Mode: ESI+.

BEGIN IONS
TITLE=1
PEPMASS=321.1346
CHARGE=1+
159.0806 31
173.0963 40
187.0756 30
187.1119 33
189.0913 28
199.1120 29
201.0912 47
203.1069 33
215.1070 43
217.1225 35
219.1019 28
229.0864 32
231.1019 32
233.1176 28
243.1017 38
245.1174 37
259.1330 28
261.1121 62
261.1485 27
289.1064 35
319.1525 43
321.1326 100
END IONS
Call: The ion is C17H21O6+. Eluted at 6.9 min.
Peaks: 159.0806 = C11H11O+ loss of C6H10O5 | 173.0963 = C12H13O+ loss of C5H8O5 | 187.0756 = C12H11O2+ loss of C5H10O4 | 187.1119 = C13H15O+ loss of C4H6O5 | 189.0913 = C12H13O2+ loss of C5H8O4 | 199.1120 = C14H15O+ loss of C3H6O5 | 201.0912 = C13H13O2+ loss of C4H8O4 | 203.1069 = C13H15O2+ loss of C4H6O4 | 215.1070 = C14H15O2+ loss of C3H6O4 | 217.1225 = C14H17O2+ loss of C3H4O4 | 219.1019 = C13H15O3+ loss of C4H6O3 | 229.0864 = C14H13O3+ loss of C3H8O3 | 231.1019 = C14H15O3+ loss of C3H6O3 | 233.1176 = C14H17O3+ loss of C3H4O3 | 243.1017 = C15H15O3+ loss of C2H6O3 | 245.1174 = C15H17O3+ loss of C2H4O3 | 259.1330 = C16H19O3+ loss of CH2O3 | 261.1121 = C15H17O4+ loss of C2H4O2 | 289.1064 = C16H17O5+ loss of CH4O | 321.1326 = precursor

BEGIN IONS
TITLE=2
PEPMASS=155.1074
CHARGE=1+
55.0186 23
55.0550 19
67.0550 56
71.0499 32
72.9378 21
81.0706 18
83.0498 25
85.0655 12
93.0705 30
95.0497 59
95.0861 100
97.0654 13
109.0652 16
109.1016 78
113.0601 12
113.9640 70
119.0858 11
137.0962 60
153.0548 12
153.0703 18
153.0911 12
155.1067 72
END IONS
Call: The ion is C9H15O2+. Eluted at 6.6 min.
Peaks: 55.0186 = C3H3O+ loss of C6H12O | 55.0550 = C4H7+ loss of C5H8O2 | 67.0550 = C5H7+ loss of C4H8O2 | 71.0499 = C4H7O+ loss of C5H8O | 81.0706 = C6H9+ loss of C3H6O2 | 83.0498 = C5H7O+ loss of C4H8O | 85.0655 = C5H9O+ loss of C4H6O | 93.0705 = C7H9+ loss of C2H6O2 | 95.0497 = C6H7O+ loss of C3H8O | 95.0861 = C7H11+ loss of C2H4O2 | 97.0654 = C6H9O+ loss of C3H6O | 109.0652 = C7H9O+ loss of C2H6O | 109.1016 = C8H13+ loss of CH2O2 | 113.0601 = C6H9O2+ loss of C3H6 | 119.0858 = C9H11+ loss of 2 H2O | 137.0962 = C9H13O+ loss of H2O | 155.1067 = precursor

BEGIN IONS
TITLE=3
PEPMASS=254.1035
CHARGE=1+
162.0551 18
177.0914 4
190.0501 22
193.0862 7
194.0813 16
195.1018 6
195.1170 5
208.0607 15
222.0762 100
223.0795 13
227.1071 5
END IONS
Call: The ion is C12H16NO5+. Eluted at 6.6 min.
Peaks: 162.0551 = C9H8NO2+ loss of C3H8O3 | 177.0914 = C11H13O2+ loss of CH3NO3 | 190.0501 = C10H8NO3+ loss of C2H8O2 | 193.0862 = C11H13O3+ loss of CH3NO2 | 194.0813 = C10H12NO3+ loss of C2H4O2 | 195.1018 = C11H15O3+ loss of CHNO2 | 208.0607 = C10H10NO4+ loss of C2H6O | 222.0762 = C11H12NO4+ loss of CH4O
Ranked candidates for C12H15NO5 [M+H]+: COC(=O)CCc1c(C=O)[nH]c(C(=O)OC)c1C: 8% | methyl 2-cyano-5-(2-methoxy-5-oxofuran-2-yl)pentanoate, COC(=O)C(C#N)CCCC1(OC)C=CC(=O)O1: 5% | not listed: 87%

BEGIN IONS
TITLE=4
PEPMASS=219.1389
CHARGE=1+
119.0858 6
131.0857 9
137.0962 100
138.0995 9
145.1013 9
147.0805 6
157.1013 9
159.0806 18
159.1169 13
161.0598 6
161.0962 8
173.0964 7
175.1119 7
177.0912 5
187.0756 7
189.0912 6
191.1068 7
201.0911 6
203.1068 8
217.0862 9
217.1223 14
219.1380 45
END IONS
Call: The ion is C14H19O2+. Eluted at 6.9 min.
Peaks: 119.0858 = C9H11+ loss of C5H8O2 | 131.0857 = C10H11+ loss of C4H8O2 | 137.0962 = C9H13O+ loss of C5H6O | 145.1013 = C11H13+ loss of C3H6O2 | 147.0805 = C10H11O+ loss of C4H8O | 157.1013 = C12H13+ loss of C2H6O2 | 159.0806 = C11H11O+ loss of C3H8O | 159.1169 = C12H15+ loss of C2H4O2 | 161.0598 = C10H9O2+ loss of C4H10 | 161.0962 = C11H13O+ loss of C3H6O | 173.0964 = C12H13O+ loss of C2H6O | 175.1119 = C12H15O+ loss of C2H4O | 177.0912 = C11H13O2+ loss of C3H6 | 189.0912 = C12H13O2+ loss of C2H6 | 191.1068 = C12H15O2+ loss of C2H4 | 203.1068 = C13H15O2+ loss of CH4 | 219.1380 = precursor

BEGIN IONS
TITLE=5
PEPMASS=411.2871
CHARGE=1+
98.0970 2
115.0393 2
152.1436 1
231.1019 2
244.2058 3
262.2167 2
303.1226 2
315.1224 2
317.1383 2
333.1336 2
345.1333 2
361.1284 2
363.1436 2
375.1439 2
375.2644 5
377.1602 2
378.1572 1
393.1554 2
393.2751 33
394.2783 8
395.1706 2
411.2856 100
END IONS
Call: Likely formula C22H38N2O5 ([M+H]+, ion C22H39N2O5+). Eluted at 6.7 min.
Peaks: 98.0970 = C6H12N+ | 115.0393 = C5H7O3+ | 152.1436 = C10H18N+ | 244.2058 = C17H26N+ loss of C5H13NO5 | 262.2167 = C17H28NO+ loss of C5H11NO4 | 375.2644 = C22H35N2O3+ loss of 2 H2O | 393.2751 = C22H37N2O4+ loss of H2O | 411.2856 = precursor

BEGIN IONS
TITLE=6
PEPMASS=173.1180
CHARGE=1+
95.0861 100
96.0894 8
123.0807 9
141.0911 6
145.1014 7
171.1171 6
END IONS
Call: Likely formula C9H16O3 ([M+H]+, ion C9H17O3+). Eluted at 6.5 min.
Peaks: 95.0861 = C7H11+ loss of C2H6O3 | 123.0807 = C8H11O+ loss of CH6O2 | 141.0911 = C8H13O2+ loss of CH4O

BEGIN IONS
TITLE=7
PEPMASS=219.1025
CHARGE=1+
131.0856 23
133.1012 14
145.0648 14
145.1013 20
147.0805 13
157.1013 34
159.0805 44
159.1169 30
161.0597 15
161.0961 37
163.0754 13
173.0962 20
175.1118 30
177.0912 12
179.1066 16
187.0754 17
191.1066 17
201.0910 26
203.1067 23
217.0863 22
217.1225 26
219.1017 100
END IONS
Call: The ion is C13H15O3+. Eluted at 6.7 min.
Peaks: 131.0856 = C10H11+ loss of C3H4O3 | 133.1012 = C10H13+ loss of C3H2O3 | 145.0648 = C10H9O+ loss of C3H6O2 | 145.1013 = C11H13+ loss of C2H2O3 | 147.0805 = C10H11O+ loss of C3H4O2 | 157.1013 = C12H13+ loss of CH2O3 | 159.0805 = C11H11O+ loss of C2H4O2 | 161.0597 = C10H9O2+ loss of C3H6O | 161.0961 = C11H13O+ loss of C2H2O2 | 163.0754 = C10H11O2+ loss of C3H4O | 173.0962 = C12H13O+ loss of CH2O2 | 175.1118 = C12H15O+ loss of CO2 | 177.0912 = C11H13O2+ loss of C2H2O | 187.0754 = C12H11O2+ loss of CH4O | 191.1066 = C12H15O2+ loss of CO | 201.0910 = C13H13O2+ loss of H2O | 219.1017 = precursor

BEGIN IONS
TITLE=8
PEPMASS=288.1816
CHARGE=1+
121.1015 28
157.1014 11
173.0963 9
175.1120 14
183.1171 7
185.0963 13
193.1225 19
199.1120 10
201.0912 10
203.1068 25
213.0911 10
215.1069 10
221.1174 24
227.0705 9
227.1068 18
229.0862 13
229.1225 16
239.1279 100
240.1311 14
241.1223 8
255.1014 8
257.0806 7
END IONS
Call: Likely formula C14H22O5 ([M+NH4]+, ion C14H26NO5+). Eluted at 6.9 min.
Peaks: 121.1015 = C9H13+ loss of C5H13NO5 | 157.1014 = C12H13+ loss of C2H13NO5 | 173.0963 = C12H13O+ loss of C2H13NO4 | 175.1120 = C12H15O+ loss of C2H11NO4 | 185.0963 = C13H13O+ loss of CH13NO4 | 193.1225 = C12H17O2+ loss of C2H9NO3 | 199.1120 = C14H15O+ loss of H11NO4 | 203.1068 = C13H15O2+ loss of CH11NO3 | 221.1174 = C13H17O3+ loss of CH9NO2 | 239.1279 = C13H19O4+ loss of CH7NO

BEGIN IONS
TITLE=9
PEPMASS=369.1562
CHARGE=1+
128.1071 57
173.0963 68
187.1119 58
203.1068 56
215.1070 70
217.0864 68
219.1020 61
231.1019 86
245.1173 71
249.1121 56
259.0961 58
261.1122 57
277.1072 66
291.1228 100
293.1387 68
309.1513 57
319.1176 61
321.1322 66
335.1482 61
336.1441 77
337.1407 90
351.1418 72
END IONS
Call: Likely formula C18H24O8 ([M+H]+, ion C18H25O8+). Eluted at 6.8 min.
Peaks: 173.0963 = C12H13O+ loss of C6H12O7 | 187.1119 = C13H15O+ loss of C5H10O7 | 203.1068 = C13H15O2+ loss of C5H10O6 | 215.1070 = C14H15O2+ loss of C4H10O6 | 217.0864 = C13H13O3+ loss of C5H12O5 | 219.1020 = C13H15O3+ loss of C5H10O5 | 231.1019 = C14H15O3+ loss of C4H10O5 | 245.1173 = C15H17O3+ loss of C3H8O5 | 249.1121 = C14H17O4+ loss of C4H8O4 | 259.0961 = C15H15O4+ loss of C3H10O4 | 261.1122 = C15H17O4+ loss of C3H8O4 | 277.1072 = C15H17O5+ loss of C3H8O3 | 291.1228 = C16H19O5+ loss of C2H6O3 | 293.1387 = C16H21O5+ loss of C2H4O3 | 319.1176 = C17H19O6+ loss of CH6O2 | 321.1322 = C17H21O6+ loss of CH4O2

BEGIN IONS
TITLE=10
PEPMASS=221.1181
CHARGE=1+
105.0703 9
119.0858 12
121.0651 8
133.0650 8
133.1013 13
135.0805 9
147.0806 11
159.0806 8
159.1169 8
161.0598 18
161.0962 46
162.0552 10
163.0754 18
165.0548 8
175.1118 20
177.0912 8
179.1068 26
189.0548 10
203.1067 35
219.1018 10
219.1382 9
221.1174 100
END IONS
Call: The ion is C13H17O3+. Eluted at 6.7 min.
Peaks: 105.0703 = C8H9+ loss of C5H8O3 | 119.0858 = C9H11+ loss of C4H6O3 | 121.0651 = C8H9O+ loss of C5H8O2 | 133.0650 = C9H9O+ loss of C4H8O2 | 133.1013 = C10H13+ loss of C3H4O3 | 135.0805 = C9H11O+ loss of C4H6O2 | 147.0806 = C10H11O+ loss of C3H6O2 | 159.0806 = C11H11O+ loss of C2H6O2 | 159.1169 = C12H15+ loss of CH2O3 | 161.0598 = C10H9O2+ loss of C3H8O | 161.0962 = C11H13O+ loss of C2H4O2 | 163.0754 = C10H11O2+ loss of C3H6O | 165.0548 = C9H9O3+ loss of C4H8 | 175.1118 = C12H15O+ loss of CH2O2 | 177.0912 = C11H13O2+ loss of C2H4O | 179.1068 = C11H15O2+ loss of C2H2O | 203.1067 = C13H15O2+ loss of H2O | 221.1174 = precursor

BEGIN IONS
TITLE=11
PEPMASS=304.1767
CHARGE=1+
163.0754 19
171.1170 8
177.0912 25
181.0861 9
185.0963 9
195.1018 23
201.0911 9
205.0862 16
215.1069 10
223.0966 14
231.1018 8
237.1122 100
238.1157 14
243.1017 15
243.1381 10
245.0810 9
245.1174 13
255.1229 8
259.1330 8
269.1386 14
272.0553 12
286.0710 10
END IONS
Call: Likely formula C14H22O6 ([M+NH4]+, ion C14H26NO6+). Eluted at 6.6 min.
Peaks: 163.0754 = C10H11O2+ loss of C4H15NO4 | 171.1170 = C13H15+ loss of CH11NO6 | 177.0912 = C11H13O2+ loss of C3H13NO4 | 185.0963 = C13H13O+ loss of CH13NO5 | 195.1018 = C11H15O3+ loss of C3H11NO3 | 201.0911 = C13H13O2+ loss of CH13NO4 | 205.0862 = C12H13O3+ loss of C2H13NO3 | 215.1069 = C14H15O2+ loss of H11NO4 | 223.0966 = C12H15O4+ loss of C2H11NO2 | 237.1122 = C13H17O4+ loss of CH9NO2 | 255.1229 = C13H19O5+ loss of CH7NO | 269.1386 = C14H21O5+ loss of H2O + NH3

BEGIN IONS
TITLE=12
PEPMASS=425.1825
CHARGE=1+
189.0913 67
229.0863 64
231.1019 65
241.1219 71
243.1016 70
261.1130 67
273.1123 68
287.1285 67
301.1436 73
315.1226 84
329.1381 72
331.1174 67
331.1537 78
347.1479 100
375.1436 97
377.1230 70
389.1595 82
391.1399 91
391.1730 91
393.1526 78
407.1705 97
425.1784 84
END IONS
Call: Likely formula C21H28O9 ([M+H]+, ion C21H29O9+). Eluted at 6.6 min.
Peaks: 189.0913 = C12H13O2+ | 229.0863 = C14H13O3+ loss of C7H16O6 | 231.1019 = C14H15O3+ loss of C7H14O6 | 241.1219 = C16H17O2+ loss of C5H12O7 | 243.1016 = C15H15O3+ loss of C6H14O6 | 261.1130 = C15H17O4+ loss of C6H12O5 | 273.1123 = C16H17O4+ loss of C5H12O5 | 287.1285 = C17H19O4+ loss of C4H10O5 | 301.1436 = C18H21O4+ loss of C3H8O5 | 315.1226 = C18H19O5+ loss of C3H10O4 | 329.1381 = C19H21O5+ loss of C2H8O4 | 331.1174 = C18H19O6+ loss of C3H10O3 | 331.1537 = C19H23O5+ loss of C2H6O4 | 347.1479 = C19H23O6+ loss of C2H6O3 | 375.1436 = C20H23O7+ loss of CH6O2 | 377.1230 = C19H21O8+ loss of C2H8O | 389.1595 = C21H25O7+ loss of 2 H2O | 391.1399 = C20H23O8+ loss of CH6O | 407.1705 = C21H27O8+ loss of H2O | 425.1784 = precursor

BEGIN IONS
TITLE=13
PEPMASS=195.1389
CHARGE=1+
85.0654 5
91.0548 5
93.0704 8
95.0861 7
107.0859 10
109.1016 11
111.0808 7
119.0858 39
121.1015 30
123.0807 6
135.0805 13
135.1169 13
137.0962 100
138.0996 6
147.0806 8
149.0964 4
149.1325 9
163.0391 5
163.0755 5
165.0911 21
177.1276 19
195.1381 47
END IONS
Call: The ion is C12H19O2+. Eluted at 6.9 min.
Peaks: 85.0654 = C5H9O+ loss of C7H10O | 91.0548 = C7H7+ loss of C5H12O2 | 93.0704 = C7H9+ loss of C5H10O2 | 95.0861 = C7H11+ loss of C5H8O2 | 107.0859 = C8H11+ loss of C4H8O2 | 109.1016 = C8H13+ loss of C4H6O2 | 111.0808 = C7H11O+ loss of C5H8O | 119.0858 = C9H11+ loss of C3H8O2 | 121.1015 = C9H13+ loss of C3H6O2 | 123.0807 = C8H11O+ loss of C4H8O | 135.0805 = C9H11O+ loss of C3H8O | 135.1169 = C10H15+ loss of C2H4O2 | 137.0962 = C9H13O+ loss of C3H6O | 147.0806 = C10H11O+ loss of C2H8O | 149.0964 = C10H13O+ loss of C2H6O | 149.1325 = C11H17+ loss of CH2O2 | 165.0911 = C10H13O2+ loss of C2H6 | 177.1276 = C12H17O+ loss of H2O | 195.1381 = precursor

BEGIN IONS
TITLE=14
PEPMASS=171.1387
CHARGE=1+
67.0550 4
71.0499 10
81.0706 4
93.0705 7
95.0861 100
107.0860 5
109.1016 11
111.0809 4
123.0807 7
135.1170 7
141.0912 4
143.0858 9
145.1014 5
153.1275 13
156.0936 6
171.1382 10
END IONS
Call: Likely formula C10H18O2 ([M+H]+, ion C10H19O2+). Eluted at 6.5 min.
Peaks: 67.0550 = C5H7+ loss of C5H12O2 | 71.0499 = C4H7O+ loss of C6H12O | 81.0706 = C6H9+ loss of C4H10O2 | 93.0705 = C7H9+ loss of C3H10O2 | 95.0861 = C7H11+ loss of C3H8O2 | 107.0860 = C8H11+ loss of C2H8O2 | 109.1016 = C8H13+ loss of C2H6O2 | 111.0809 = C7H11O+ loss of C3H8O | 123.0807 = C8H11O+ loss of C2H8O | 135.1170 = C10H15+ loss of 2 H2O | 141.0912 = C8H13O2+ loss of C2H6 | 153.1275 = C10H17O+ loss of H2O | 171.1382 = precursor

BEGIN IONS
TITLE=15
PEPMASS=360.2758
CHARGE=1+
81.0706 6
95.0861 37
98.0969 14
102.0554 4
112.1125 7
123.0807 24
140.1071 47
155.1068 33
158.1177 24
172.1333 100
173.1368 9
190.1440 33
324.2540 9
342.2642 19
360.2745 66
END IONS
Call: Likely formula C19H37NO5 ([M+H]+, ion C19H38NO5+). Eluted at 6.8 min.
Peaks: 81.0706 = C6H9+ | 95.0861 = C7H11+ | 98.0969 = C6H12N+ | 102.0554 = C4H8NO2+ | 112.1125 = C7H14N+ | 123.0807 = C8H11O+ | 140.1071 = C8H14NO+ | 155.1068 = C9H15O2+ | 158.1177 = C8H16NO2+ | 172.1333 = C9H18NO2+ loss of C10H20O3 | 190.1440 = C9H20NO3+ loss of C10H18O2 | 324.2540 = C19H34NO3+ loss of 2 H2O | 342.2642 = C19H36NO4+ loss of H2O | 360.2745 = precursor

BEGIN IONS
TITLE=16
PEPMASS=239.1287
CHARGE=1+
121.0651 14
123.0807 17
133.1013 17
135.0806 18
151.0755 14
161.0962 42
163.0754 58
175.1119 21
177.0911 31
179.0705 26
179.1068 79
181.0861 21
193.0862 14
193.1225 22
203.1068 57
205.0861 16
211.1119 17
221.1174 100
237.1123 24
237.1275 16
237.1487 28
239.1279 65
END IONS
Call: The ion is C13H19O4+. Eluted at 6.7 min.
Peaks: 121.0651 = C8H9O+ loss of C5H10O3 | 123.0807 = C8H11O+ loss of C5H8O3 | 133.1013 = C10H13+ loss of C3H6O4 | 135.0806 = C9H11O+ loss of C4H8O3 | 151.0755 = C9H11O2+ loss of C4H8O2 | 161.0962 = C11H13O+ loss of C2H6O3 | 163.0754 = C10H11O2+ loss of C3H8O2 | 175.1119 = C12H15O+ loss of CH2O2 + H2O | 177.0911 = C11H13O2+ loss of C2H6O2 | 179.0705 = C10H11O3+ loss of C3H8O | 179.1068 = C11H15O2+ loss of C2H4O2 | 181.0861 = C10H13O3+ loss of C3H6O | 193.0862 = C11H13O3+ loss of C2H6O | 193.1225 = C12H17O2+ loss of CH2O2 | 203.1068 = C13H15O2+ loss of 2 H2O | 205.0861 = C12H13O3+ loss of CH6O | 221.1174 = C13H17O3+ loss of H2O | 239.1279 = precursor

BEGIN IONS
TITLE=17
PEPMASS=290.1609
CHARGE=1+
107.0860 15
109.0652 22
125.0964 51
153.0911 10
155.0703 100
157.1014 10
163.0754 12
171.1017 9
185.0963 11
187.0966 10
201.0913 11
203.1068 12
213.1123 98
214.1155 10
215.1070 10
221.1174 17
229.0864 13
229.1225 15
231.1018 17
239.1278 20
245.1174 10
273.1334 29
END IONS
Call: Likely formula C13H20O6 ([M+NH4]+, ion C13H24NO6+). Eluted at 6.7 min.
Peaks: 107.0860 = C8H11+ loss of C5H13NO6 | 109.0652 = C7H9O+ loss of C6H15NO5 | 125.0964 = C8H13O+ loss of C5H11NO5 | 153.0911 = C9H13O2+ loss of C4H11NO4 | 155.0703 = C8H11O3+ loss of C5H13NO3 | 157.1014 = C12H13+ loss of CH11NO6 | 163.0754 = C10H11O2+ loss of C3H13NO4 | 171.1017 = C9H15O3+ loss of C4H9NO3 | 187.0966 = C9H15O4+ loss of C4H9NO2 | 201.0913 = C13H13O2+ loss of H11NO4 | 213.1123 = C11H17O4+ loss of C2H7NO2 | 273.1334 = C13H21O6+ loss of NH3

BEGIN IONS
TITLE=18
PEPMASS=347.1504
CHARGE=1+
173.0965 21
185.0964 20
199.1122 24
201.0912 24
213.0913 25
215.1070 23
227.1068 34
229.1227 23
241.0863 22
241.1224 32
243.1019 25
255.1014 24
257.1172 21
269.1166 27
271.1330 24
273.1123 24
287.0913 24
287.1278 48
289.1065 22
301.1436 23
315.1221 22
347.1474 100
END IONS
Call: The ion is C19H23O6+. Eluted at 6.8 min.
Peaks: 173.0965 = C12H13O+ loss of C7H10O5 | 185.0964 = C13H13O+ loss of C6H10O5 | 199.1122 = C14H15O+ loss of C5H8O5 | 201.0912 = C13H13O2+ loss of C6H10O4 | 213.0913 = C14H13O2+ loss of C5H10O4 | 215.1070 = C14H15O2+ loss of C5H8O4 | 227.1068 = C15H15O2+ loss of C4H8O4 | 229.1227 = C15H17O2+ loss of C4H6O4 | 241.0863 = C15H13O3+ loss of C4H10O3 | 241.1224 = C16H17O2+ loss of C3H6O4 | 243.1019 = C15H15O3+ loss of C4H8O3 | 255.1014 = C16H15O3+ loss of C3H8O3 | 257.1172 = C16H17O3+ loss of C3H6O3 | 269.1166 = C17H17O3+ loss of C2H6O3 | 271.1330 = C17H19O3+ loss of C2H4O3 | 273.1123 = C16H17O4+ loss of C3H6O2 | 287.0913 = C16H15O5+ loss of C3H8O | 287.1278 = C17H19O4+ loss of C2H4O2 | 289.1065 = C16H17O5+ loss of C3H6O | 301.1436 = C18H21O4+ loss of CH2O2 | 315.1221 = C18H19O5+ loss of CH4O | 347.1474 = precursor

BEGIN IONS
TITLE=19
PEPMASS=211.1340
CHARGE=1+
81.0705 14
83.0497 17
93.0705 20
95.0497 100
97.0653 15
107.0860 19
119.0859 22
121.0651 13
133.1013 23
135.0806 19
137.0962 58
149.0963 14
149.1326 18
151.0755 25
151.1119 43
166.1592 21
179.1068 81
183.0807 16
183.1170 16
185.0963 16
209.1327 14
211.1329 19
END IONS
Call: Likely formula C12H18O3 ([M+H]+, ion C12H19O3+). Eluted at 6.6 min.
Peaks: 81.0705 = C6H9+ loss of C6H10O3 | 83.0497 = C5H7O+ loss of C7H12O2 | 93.0705 = C7H9+ loss of C5H10O3 | 95.0497 = C6H7O+ loss of C6H12O2 | 97.0653 = C6H9O+ loss of C6H10O2 | 107.0860 = C8H11+ loss of C4H8O3 | 119.0859 = C9H11+ loss of C3H8O3 | 121.0651 = C8H9O+ loss of C4H10O2 | 133.1013 = C10H13+ loss of C2H6O3 | 135.0806 = C9H11O+ loss of C3H8O2 | 137.0962 = C9H13O+ loss of C3H6O2 | 149.0963 = C10H13O+ loss of C2H6O2 | 149.1326 = C11H17+ loss of CH2O3 | 151.0755 = C9H11O2+ loss of C3H8O | 151.1119 = C10H15O+ loss of C2H4O2 | 179.1068 = C11H15O2+ loss of CH4O | 211.1329 = precursor
Ranked candidates for C12H18O3 [M+H]+: Jasmonic acid, CCC=CCC1C(=O)CCC1CC(=O)O: 12% | methyl 2-(2,6,6-trimethyl-4-oxocyclohex-2-en-1-yl)acetate, COC(=O)CC1C(C)=CC(=O)CC1(C)C: 4% | methyl 2-[2-[(Z)-but-2-enyl]-4-oxocyclopentyl]acetate, CC=CCC1CC(=O)CC1CC(=O)OC: 4% | methyl 3-(5,5-dimethyl-6-oxocyclohexen-1-yl)propanoate, COC(=O)CCC1=CCCC(C)(C)C1=O: 4% | Methyl 7-(2-furyl)heptanoate, COC(=O)CCCCCCc1ccco1: 3% | not listed: 73%

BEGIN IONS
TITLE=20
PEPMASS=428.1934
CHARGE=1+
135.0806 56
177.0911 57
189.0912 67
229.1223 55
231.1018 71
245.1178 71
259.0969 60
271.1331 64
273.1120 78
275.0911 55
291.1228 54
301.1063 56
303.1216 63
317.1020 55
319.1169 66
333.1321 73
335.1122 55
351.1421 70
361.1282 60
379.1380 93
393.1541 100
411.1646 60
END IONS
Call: Likely formula C20H26O9 ([M+NH4]+, ion C20H30NO9+). Eluted at 6.9 min.
Peaks: 135.0806 = C9H11O+ | 177.0911 = C11H13O2+ | 189.0912 = C12H13O2+ | 229.1223 = C15H17O2+ loss of C5H13NO7 | 231.1018 = C14H15O3+ loss of C6H15NO6 | 245.1178 = C15H17O3+ loss of C5H13NO6 | 271.1331 = C17H19O3+ loss of C3H11NO6 | 291.1228 = C16H19O5+ loss of C4H11NO4 | 301.1063 = C17H17O5+ loss of C3H13NO4 | 317.1020 = C17H17O6+ loss of C3H13NO3 | 319.1169 = C17H19O6+ loss of C3H11NO3 | 335.1122 = C17H19O7+ loss of C3H11NO2 | 361.1282 = C19H21O7+ loss of CH9NO2 | 379.1380 = C19H23O8+ loss of CH7NO | 393.1541 = C20H25O8+ loss of H2O + NH3 | 411.1646 = C20H27O9+ loss of NH3

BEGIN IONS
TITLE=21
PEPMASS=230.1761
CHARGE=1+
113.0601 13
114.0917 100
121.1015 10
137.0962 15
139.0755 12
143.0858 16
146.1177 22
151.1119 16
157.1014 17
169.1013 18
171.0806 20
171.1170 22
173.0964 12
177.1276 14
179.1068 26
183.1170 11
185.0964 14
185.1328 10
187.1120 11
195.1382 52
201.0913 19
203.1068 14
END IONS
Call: The ion is C12H24NO3+. Eluted at 6.8 min.
Peaks: 113.0601 = C6H9O2+ loss of C6H15NO | 121.1015 = C9H13+ loss of C3H11NO3 | 137.0962 = C9H13O+ loss of C3H11NO2 | 151.1119 = C10H15O+ loss of C2H9NO2 | 177.1276 = C12H17O+ loss of 2 H2O + NH3 | 195.1382 = C12H19O2+ loss of H2O + NH3

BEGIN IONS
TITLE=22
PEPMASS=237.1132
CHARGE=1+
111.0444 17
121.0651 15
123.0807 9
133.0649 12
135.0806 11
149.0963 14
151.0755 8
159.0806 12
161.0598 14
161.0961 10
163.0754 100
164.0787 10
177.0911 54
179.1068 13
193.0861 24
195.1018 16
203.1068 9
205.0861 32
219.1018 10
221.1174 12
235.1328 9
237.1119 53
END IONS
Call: The ion is C13H17O4+. Eluted at 6.6 min.
Peaks: 111.0444 = C6H7O2+ loss of C7H10O2 | 121.0651 = C8H9O+ loss of C5H8O3 | 123.0807 = C8H11O+ loss of C5H6O3 | 133.0649 = C9H9O+ loss of C4H8O3 | 135.0806 = C9H11O+ loss of C4H6O3 | 149.0963 = C10H13O+ loss of C3H4O3 | 151.0755 = C9H11O2+ loss of C4H6O2 | 159.0806 = C11H11O+ loss of C2H6O3 | 161.0598 = C10H9O2+ loss of C3H8O2 | 161.0961 = C11H13O+ loss of C2H4O3 | 163.0754 = C10H11O2+ loss of C3H6O2 | 177.0911 = C11H13O2+ loss of C2H4O2 | 179.1068 = C11H15O2+ loss of C2H2O2 | 193.0861 = C11H13O3+ loss of C2H4O | 195.1018 = C11H15O3+ loss of C2H2O | 205.0861 = C12H13O3+ loss of CH4O | 219.1018 = C13H15O3+ loss of H2O | 237.1119 = precursor

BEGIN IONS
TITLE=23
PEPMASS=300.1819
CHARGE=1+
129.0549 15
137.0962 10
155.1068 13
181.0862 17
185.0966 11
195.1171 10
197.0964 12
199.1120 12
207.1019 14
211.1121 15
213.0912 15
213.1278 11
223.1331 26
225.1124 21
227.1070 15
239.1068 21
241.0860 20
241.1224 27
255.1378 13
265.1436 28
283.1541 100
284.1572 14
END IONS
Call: Likely formula C15H22O5 ([M+NH4]+, ion C15H26NO5+). Eluted at 6.7 min.
Peaks: 129.0549 = C6H9O3+ loss of C9H17NO2 | 137.0962 = C9H13O+ loss of C6H13NO4 | 155.1068 = C9H15O2+ loss of C6H11NO3 | 181.0862 = C10H13O3+ loss of C5H13NO2 | 185.0966 = C13H13O+ loss of C2H13NO4 | 197.0964 = C14H13O+ loss of CH13NO4 | 199.1120 = C14H15O+ loss of CH11NO4 | 207.1019 = C12H15O3+ loss of C3H11NO2 | 211.1121 = C15H15O+ loss of H11NO4 | 223.1331 = C13H19O3+ loss of C2H7NO2 | 225.1124 = C12H17O4+ loss of C3H9NO | 265.1436 = C15H21O4+ loss of H2O + NH3 | 283.1541 = C15H23O5+ loss of NH3

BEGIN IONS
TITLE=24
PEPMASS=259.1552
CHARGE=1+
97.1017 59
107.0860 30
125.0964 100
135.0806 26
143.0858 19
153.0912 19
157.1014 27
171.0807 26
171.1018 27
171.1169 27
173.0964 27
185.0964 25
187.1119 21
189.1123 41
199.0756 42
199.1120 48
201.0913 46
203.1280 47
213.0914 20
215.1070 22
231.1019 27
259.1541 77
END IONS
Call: The ion is C13H23O5+. Eluted at 6.5 min.
Peaks: 97.1017 = C7H13+ loss of C6H10O5 | 107.0860 = C8H11+ loss of C5H12O5 | 125.0964 = C8H13O+ loss of C5H10O4 | 135.0806 = C9H11O+ loss of C4H12O4 | 143.0858 = C11H11+ loss of C2H12O5 | 153.0912 = C9H13O2+ loss of C4H10O3 | 157.1014 = C12H13+ loss of CH10O5 | 171.0807 = C12H11O+ loss of CH12O4 | 171.1018 = C9H15O3+ loss of C4H8O2 | 173.0964 = C12H13O+ loss of CH10O4 | 187.1119 = C13H15O+ loss of H8O4 | 189.1123 = C9H17O4+ loss of C4H6O | 203.1280 = C10H19O4+ loss of C3H4O | 259.1541 = precursor

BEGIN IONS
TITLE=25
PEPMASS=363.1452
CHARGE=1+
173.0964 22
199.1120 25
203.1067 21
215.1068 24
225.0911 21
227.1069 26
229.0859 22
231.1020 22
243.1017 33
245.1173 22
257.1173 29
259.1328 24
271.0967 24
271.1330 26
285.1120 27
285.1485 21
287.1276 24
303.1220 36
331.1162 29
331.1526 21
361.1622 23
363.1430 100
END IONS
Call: The ion is C19H23O7+. Eluted at 7.0 min.
Peaks: 173.0964 = C12H13O+ loss of C7H10O6 | 199.1120 = C14H15O+ loss of C5H8O6 | 203.1067 = C13H15O2+ loss of C6H8O5 | 215.1068 = C14H15O2+ loss of C5H8O5 | 225.0911 = C15H13O2+ loss of C4H10O5 | 227.1069 = C15H15O2+ loss of C4H8O5 | 229.0859 = C14H13O3+ loss of C5H10O4 | 231.1020 = C14H15O3+ loss of C5H8O4 | 243.1017 = C15H15O3+ loss of C4H8O4 | 245.1173 = C15H17O3+ loss of C4H6O4 | 257.1173 = C16H17O3+ loss of C3H6O4 | 259.1328 = C16H19O3+ loss of C3H4O4 | 271.0967 = C16H15O4+ loss of C3H8O3 | 271.1330 = C17H19O3+ loss of C2H4O4 | 285.1120 = C17H17O4+ loss of C2H6O3 | 285.1485 = C18H21O3+ loss of CH2O4 | 287.1276 = C17H19O4+ loss of C2H4O3 | 303.1220 = C17H19O5+ loss of C2H4O2 | 363.1430 = precursor

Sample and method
Listed for the study as a whole: Synechococcus, environmental samples
Acquired on: Q Exactive HF-X
Preparation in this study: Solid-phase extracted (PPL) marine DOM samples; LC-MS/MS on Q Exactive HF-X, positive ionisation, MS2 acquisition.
This injection: method: positive mode, MS2, Q Exactive HF-X
Dataset: DOM Interlab-LCMS 2021 - lab 18
Accession: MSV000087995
